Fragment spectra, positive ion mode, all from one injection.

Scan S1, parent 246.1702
212.1370;118 211.1331;1000(C12H19O3+) 194.1267;76 193.1226;342(C12H17O2+) 175.1119;140(C12H15O+) 169.1229;78(C10H17O2+) 169.0865;93(C9H13O3+) 152.1154;80 151.1118;659(C10H15O+) 148.1204;129 147.1170;960(C11H15+) 124.0873;114 123.0808;78(C8H11O+) 119.0857;172(C9H11+) 113.0597;186(C6H9O2+) 111.0807;70(C7H11O+) 101.0598;824(C5H9O2+) 59.0497;63(C3H7O+)
Likely formula C12H20O4 ([M+NH4]+, ion C12H24NO4+). Estimated probability 0.98. Eluted at 2.7 min.

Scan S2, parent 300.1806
292.1870;73 255.1242;126(C13H19O5+) 255.1128;317 191.1067;117(C12H15O2+) 158.1177;383(C8H16NO2+) 147.0445;83(C9H7O2+) 137.0963;77(C9H13O+) 134.0964;77(C9H12N+) 133.0864;79(C6H13O3+) 123.0806;79(C8H11O+) 117.0738;90 116.0708;1000(C5H10NO2+) 107.0857;70(C8H11+) 99.0441;102(C5H7O2+) 97.0649;239(C6H9O+) 86.0965;231(C5H12N+) 74.0966;323(C4H12N+) 70.0654;234(C4H8N+)
Composition C15H26NO5+; not identified further. Estimated probability 0.99. Eluted at 2.7 min.

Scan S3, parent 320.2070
235.1325;51(C14H19O3+) 139.0757;138(C8H11O2+) 127.0756;75(C7H11O2+) 125.0601;64(C7H9O2+) 123.0806;196(C8H11O+) 122.0273;100 114.0632;101 113.0599;1000(C6H9O2+) 111.0807;111(C7H11O+) 109.0648;73(C7H9O+) 107.0856;81(C8H11+) 101.0598;101(C5H9O2+) 99.0805;117(C6H11O+) 99.0441;114(C5H7O2+) 97.0648;172(C6H9O+) 91.8898;78 84.0808;44 74.0966;77
Likely formula C15H26O6 ([M+NH4]+, ion C15H30NO6+). Estimated probability 0.90. Eluted at 2.7 min.
Chance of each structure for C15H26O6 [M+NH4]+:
CC1(C)OCC(C2OC(C)(C)OC2C2COC(C)(C)O2)O1 (0.15)
COC1(C)C(C)(C2COC(C)(C)O2)OC2(C)OCOC21C (0.08)
C=CC(O)(C1COC(C)(C)O1)C(OC)C1COC(C)(C)O1 (0.03)
not listed (0.74)

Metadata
Organism or sample type: Mus musculus
Instrument: Q Exactive
Material: feces
Treatment: mono-colonized with Akkermansia muciniphila
Data set: Mono-Colonized GF Reporter Mice
